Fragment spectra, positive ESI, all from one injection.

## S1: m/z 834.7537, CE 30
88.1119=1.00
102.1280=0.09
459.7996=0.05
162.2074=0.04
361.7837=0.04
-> Ion formula C52H100NO6+; adduct and structure open. (p = 0.90). Retention 1199 s.

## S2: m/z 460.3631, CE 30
88.1119=1.00
159.0650=0.91 (C7H11O4+)
102.1275=0.68
383.3146=0.58 (C23H43O4+ (loss of C2H7NO2))
119.0856=0.24 (C9H11+)
112.1430=0.18
59.0604=0.16
-> Ion formula C25H50NO6+; adduct and structure open. (p = 0.96). Retention 1199 s.

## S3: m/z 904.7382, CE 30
585.4877=1.00 (C38H65O4+)
95.0853=0.59 (C7H11+)
119.0854=0.42 (C9H11+)
201.1635=0.40 (C15H21+)
131.0852=0.39 (C10H11+)
109.1008=0.34 (C8H13+)
133.1008=0.33 (C10H13+)
105.0697=0.32 (C8H9+)
121.1009=0.32 (C9H13+)
161.1327=0.32 (C12H17+)
107.0852=0.28 (C8H11+)
583.4705=0.28 (C38H63O4+)
145.1012=0.27 (C11H13+)
299.2582=0.26 (C18H35O3+)
147.1168=0.25 (C11H15+)
159.1165=0.24 (C12H15+)
117.0699=0.23 (C9H9+)
135.1167=0.22 (C10H15+)
173.1331=0.17
645.4880=0.17 (C43H65O4+)
287.2370=0.15 (C20H31O+)
123.1159=0.15 (C9H15+)
185.1324=0.15 (C14H17+)
187.1476=0.15 (C14H19+)
171.1170=0.13 (C13H15+)
149.1324=0.13 (C11H17+)
361.2741=0.12
586.4922=0.12
-> Lipid: TG 55:9 (C58H94O6, [M+NH4]+). Retention 1200 s.

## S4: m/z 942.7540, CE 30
623.5030=1.00 (C41H67O4+)
131.0856=0.71 (C10H11+)
107.0853=0.71 (C8H11+)
119.0854=0.65 (C9H11+)
121.1003=0.63 (C9H13+)
201.1637=0.60 (C15H21+)
109.1013=0.52 (C8H13+)
337.2751=0.49 (C24H35N+•)
621.4882=0.49 (C41H65O4+)
105.0697=0.48 (C8H9+)
145.1015=0.47 (C11H13+)
161.1325=0.46 (C12H17+)
135.1168=0.44 (C10H15+)
117.0703=0.42 (C9H9+)
133.1012=0.35 (C10H13+)
171.1175=0.35
163.1487=0.35 (C12H19+)
159.1170=0.28 (C12H15+)
187.1484=0.27 (C14H19+)
363.2910=0.26 (C26H37N+•)
173.1315=0.26 (C13H17+)
149.1328=0.23 (C11H17+)
185.1334=0.22
623.3830=0.20
175.1492=0.20
143.0855=0.19 (C11H11+)
147.1168=0.18 (C11H15+)
647.5056=0.17
-> Ion formula C61H100NO6+; adduct and structure open. (p = 1.00). Retention 1200 s.

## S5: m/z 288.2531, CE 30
106.0862=1.00 (C4H12NO2+)
88.0757=0.37 (C4H10NO+)
227.2001=0.23 (C14H27O2+ (loss of C2H7NO))
288.2545=0.19 (C16H34NO3+ precursor)
75.9094=0.08
75.1029=0.08
79.9073=0.08
169.1477=0.07
57.0646=0.07
-> [M+H]+ of C16H33NO3: Lauryl diethanolamide, CCCCCCCCCCCC(=O)N(CCO)CCO, or an isomer much like it. (p = 0.97). Retention 1200 s.
Chance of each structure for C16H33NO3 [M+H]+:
  0.16 Lauryl diethanolamide, CCCCCCCCCCCC(=O)N(CCO)CCO
  0.84 not listed

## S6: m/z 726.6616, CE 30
467.4104=1.00
439.3778=0.67 (C27H51O4+)
303.2328=0.56
726.6557=0.53 (C44H88NO6+ precursor)
551.5079=0.47
123.1166=0.40 (C9H15+)
523.4686=0.34
495.4404=0.32 (C31H59O4+)
83.0853=0.26 (C6H11+)
85.1014=0.26 (C6H13+)
377.2939=0.25
-> Level 3: TG 41:0 | C44H84O6 | [M+NH4]+. Retention 1200 s.

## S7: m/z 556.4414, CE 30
133.0854=1.00 (C6H13O3+)
89.0594=0.87 (C4H9O2+)
88.1121=0.44
177.1124=0.29 (C8H17O4+)
102.1276=0.22
371.2280=0.21
281.8607=0.16
260.2244=0.14
-> Ion formula C28H62NO9+; adduct and structure open. (p = 1.00). Retention 1201 s.

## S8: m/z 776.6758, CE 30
519.4400=1.00 (C33H59O4+)
533.4560=0.79 (C34H61O4+)
102.1275=0.70
121.1008=0.36 (C9H13+)
547.4713=0.34 (C35H63O4+)
135.1166=0.30 (C10H15+)
95.0852=0.29 (C7H11+)
491.4096=0.28 (C31H55O4+)
109.1009=0.24 (C8H13+)
83.0855=0.22 (C6H11+)
297.2419=0.22 (C18H33O3+)
325.2739=0.21 (C20H37O3+)
205.1947=0.16 (C15H25+)
123.1164=0.15 (C9H15+)
97.1010=0.14 (C7H13+)
223.2057=0.13 (C15H27O+)
191.1793=0.12 (C14H23+)
149.1324=0.12 (C11H17+)
505.4225=0.12
107.0850=0.11 (C8H11+)
283.2271=0.10 (C17H31O3+)
111.1162=0.09 (C8H15+)
520.4421=0.09
209.1889=0.09 (C14H25O+)
125.0958=0.09 (C8H13O+)
93.0696=0.08 (C7H9+)
534.4604=0.07
111.0802=0.07 (C7H11O+)
-> Ion formula C48H90NO6+; adduct and structure open. Likely class: Glycerolipids. (p = 1.00). Retention 1201 s.

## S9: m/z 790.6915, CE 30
547.4717=1.00 (C35H63O4+)
519.4404=0.71 (C33H59O4+)
491.4096=0.27 (C31H55O4+)
95.0853=0.20 (C7H11+)
121.1010=0.18 (C9H13+)
109.1008=0.17 (C8H13+)
135.1167=0.15 (C10H15+)
83.0854=0.13 (C6H11+)
493.4254=0.12 (C31H57O4+)
209.1899=0.10 (C14H25O+)
97.1010=0.10 (C7H13+)
123.1166=0.09 (C9H15+)
237.2215=0.09 (C16H29O+)
548.4753=0.08
191.1788=0.07 (C14H23+)
533.4564=0.07 (C34H61O4+)
149.1322=0.07 (C11H17+)
573.4850=0.06 (C37H65O4+)
505.4234=0.06 (C32H57O4+)
111.1164=0.05 (C8H15+)
311.2573=0.05 (C19H35O3+)
520.4446=0.05
93.0699=0.05 (C7H9+)
265.2499=0.05
601.5194=0.04 (C39H69O4+)
107.0854=0.04 (C8H11+)
137.1326=0.04 (C10H17+)
139.1120=0.03
-> Lipid: TG 46:3 (C49H88O6, [M+NH4]+). Retention 1201 s.

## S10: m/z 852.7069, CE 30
533.4562=1.00 (C34H61O4+)
95.0857=0.92 (C7H11+)
325.2735=0.90 (C20H37O3+)
121.1009=0.79 (C9H13+)
201.1643=0.68 (C15H21+)
561.4883=0.66 (C39H63NO+•)
135.1174=0.65 (C10H15+)
119.0854=0.56 (C9H11+)
109.1011=0.54 (C8H13+)
145.1012=0.50 (C11H13+)
131.0856=0.49 (C10H11+)
147.1170=0.43 (C11H15+)
159.1164=0.41 (C12H15+)
93.0697=0.40 (C7H9+)
161.1331=0.36 (C12H17+)
567.4347=0.36
173.1323=0.36 (C13H17+)
107.0854=0.35 (C8H11+)
117.0697=0.34 (C9H9+)
587.5105=0.34
91.0542=0.30 (C7H7+)
133.1008=0.29 (C10H13+)
149.1323=0.29 (C11H17+)
642.0295=0.28
185.1331=0.28 (C14H17+)
231.1729=0.25 (C16H23O+)
104.1438=0.24
163.1492=0.24
-> Ion formula C54H94NO6+; adduct and structure open. (p = 0.99). Retention 1202 s.

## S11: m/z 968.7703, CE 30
649.5192=1.00 (C43H69O4+)
131.0859=0.62 (C10H11+)
117.0702=0.50 (C9H9+)
107.0854=0.48 (C8H11+)
135.1168=0.46 (C10H15+)
159.1176=0.46
145.1016=0.44 (C11H13+)
119.0858=0.42 (C9H11+)
121.1011=0.41 (C9H13+)
201.1644=0.39
133.1012=0.39 (C10H13+)
105.0698=0.38 (C8H9+)
161.1326=0.38 (C12H17+)
647.5006=0.33 (C43H67O4+)
173.1332=0.31
361.2695=0.27
363.2877=0.23 (C23H39O3+)
143.0862=0.22 (C11H11+)
645.4944=0.21 (C39H67NO6+•)
109.1010=0.20 (C8H13+)
704.4349=0.18
415.3269=0.16
-> Ion formula C63H102NO6+; adduct and structure open. (p = 1.00). Retention 1202 s.

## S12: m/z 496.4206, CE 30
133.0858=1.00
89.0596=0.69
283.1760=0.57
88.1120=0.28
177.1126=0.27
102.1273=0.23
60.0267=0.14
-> Ion formula C26H58NO7+; adduct and structure open. (p = 0.92). Retention 1202 s.

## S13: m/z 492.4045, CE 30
102.1275=1.00 (C6H16N+)
88.1117=0.11 (C5H14N+)
59.0600=0.02
-> Tentative composition C30H54NO4+. (p = 0.65). Retention 1203 s.

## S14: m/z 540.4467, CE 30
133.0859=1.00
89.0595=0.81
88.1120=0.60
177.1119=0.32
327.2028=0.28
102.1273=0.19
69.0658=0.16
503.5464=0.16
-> Ion formula C28H62NO8+; adduct and structure open. (p = 0.98). Retention 1204 s.

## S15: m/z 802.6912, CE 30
545.4569=1.00 (C35H61O4+)
95.0853=0.86 (C7H11+)
517.4247=0.76 (C33H57O4+)
561.4868=0.69 (C36H65O4+)
121.1008=0.67 (C9H13+)
109.1008=0.67 (C8H13+)
135.1165=0.62 (C10H15+)
559.4695=0.61 (C36H63O4+)
507.4400=0.59 (C32H59O4+)
123.1163=0.42 (C9H15+)
93.0697=0.38 (C7H9+)
533.4581=0.37
573.4884=0.35
325.2738=0.34 (C20H37O3+)
107.0853=0.31 (C8H11+)
163.1484=0.28 (C12H19+)
149.1321=0.28 (C11H17+)
97.1011=0.25 (C7H13+)
535.4703=0.25 (C34H63O4+)
519.4409=0.24 (C33H59O4+)
557.4575=0.23
133.1013=0.20 (C10H13+)
297.2406=0.17
585.4892=0.17
191.1800=0.17 (C14H23+)
505.4245=0.16 (C32H57O4+)
119.0854=0.16 (C9H11+)
137.1326=0.16 (C10H17+)
-> [M+NH4]+ of TG 47:4, C50H88O6 (rule-based lipid annotation). Retention 1204 s.

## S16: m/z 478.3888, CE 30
88.1119=1.00 (C5H14N+)
-> Ion formula C29H52NO4+; adduct and structure open. (p = 0.92). Retention 1204 s.

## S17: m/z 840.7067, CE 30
95.0856=1.00 (C7H11+)
548.4760=0.94
522.4583=0.82
523.4653=0.70
109.1014=0.62 (C8H13+)
121.1009=0.56 (C9H13+)
549.4794=0.53
123.1168=0.47 (C9H15+)
119.0855=0.47 (C9H11+)
135.1170=0.46 (C10H15+)
201.1642=0.41 (C15H21+)
149.1336=0.40
91.0540=0.38 (C7H7+)
584.4716=0.36
585.4738=0.35 (C37H63NO4+•)
93.0696=0.34 (C7H9+)
117.0697=0.31 (C9H9+)
326.2784=0.31
556.4408=0.31
159.1161=0.31 (C12H15+)
132.0898=0.30
105.0690=0.29 (C8H9+)
145.1015=0.28 (C11H13+)
133.1021=0.27
96.0889=0.27
175.1472=0.25 (C13H19+)
122.1043=0.25
158.8934=0.24
-> Ion formula C53H94NO6+; adduct and structure open. Likely class: Glycerolipids. (p = 0.94). Retention 1204 s.

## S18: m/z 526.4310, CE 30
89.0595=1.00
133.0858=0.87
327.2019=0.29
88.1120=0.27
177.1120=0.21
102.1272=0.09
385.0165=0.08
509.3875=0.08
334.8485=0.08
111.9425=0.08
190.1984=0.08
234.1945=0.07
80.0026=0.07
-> Ion formula C27H60NO8+; adduct and structure open. Likely class: Organooxygen compounds. (p = 0.99). Retention 1205 s.

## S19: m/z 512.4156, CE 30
133.0854=1.00 (C6H13O3+)
89.0596=0.93 (C4H9O2+)
88.1119=0.46
327.1992=0.38
256.2635=0.30 (C16H34NO+)
102.1273=0.18
210.9180=0.16
196.9615=0.16
-> Ion formula C26H58NO8+; adduct and structure open. (p = 0.99). Retention 1205 s.

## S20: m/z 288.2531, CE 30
106.0859=1.00 (C4H12NO2+)
88.0755=0.46 (C4H10NO+)
227.2016=0.21
288.2541=0.19 (C16H34NO3+ precursor)
-> [M+H]+ of C16H33NO3: Lauryl diethanolamide, CCCCCCCCCCCC(=O)N(CCO)CCO, or an isomer much like it. (p = 0.99). Retention 1206 s.
Chance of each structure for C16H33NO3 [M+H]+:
  0.16 Lauryl diethanolamide, CCCCCCCCCCCC(=O)N(CCO)CCO
  0.84 not listed

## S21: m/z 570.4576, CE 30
89.0594=1.00 (C4H9O2+)
133.0857=0.97 (C6H13O3+)
177.1124=0.35 (C8H17O4+)
371.2280=0.25
88.1118=0.18
102.1278=0.11
-> Likely formula C29H60O9 ([M+NH4]+, ion C29H64NO9+). (p = 0.94). Retention 1206 s.
Chance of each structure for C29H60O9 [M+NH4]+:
  0.26 CCCCCCCCCCCC(C)OCCOCCOCCOCCOCCOCCOCCOCCO
  0.14 CCCCCCCCCCCCCOCCOCCOCCOCCOCCOCCOCCOCCO
  0.04 CCCCCCCCCCC(CC)OCCOCCOCCOCCOCCOCCOCCOCCO (in silico)
  0.03 CCCCCCC(CCCCCC)OCCOCCOCCOCCOCCOCCOCCOCCO (in silico)
  0.53 not listed

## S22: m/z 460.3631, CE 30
88.1119=1.00
102.1276=0.90
159.0646=0.86 (C7H11O4+)
383.3138=0.65 (C23H43O4+ (loss of C2H7NO2))
119.0852=0.41 (C9H11+)
236.9314=0.16
93.9887=0.16
-> Ion formula C25H50NO6+; adduct and structure open. (p = 0.96). Retention 1206 s.

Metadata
Sample origin: Caenorhabditis elegans
Instrument: Thermo Orbitrap ID-X Tribrid
Study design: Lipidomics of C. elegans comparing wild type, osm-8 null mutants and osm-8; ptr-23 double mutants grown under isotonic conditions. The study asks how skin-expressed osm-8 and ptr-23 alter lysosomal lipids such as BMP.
Method: positive mode lipidomics, C18
Time: day 1 adult
Material: whole worms (day 1 adults)
Medium: NGM plates with OP50, 51 mM NaCl
Genotype: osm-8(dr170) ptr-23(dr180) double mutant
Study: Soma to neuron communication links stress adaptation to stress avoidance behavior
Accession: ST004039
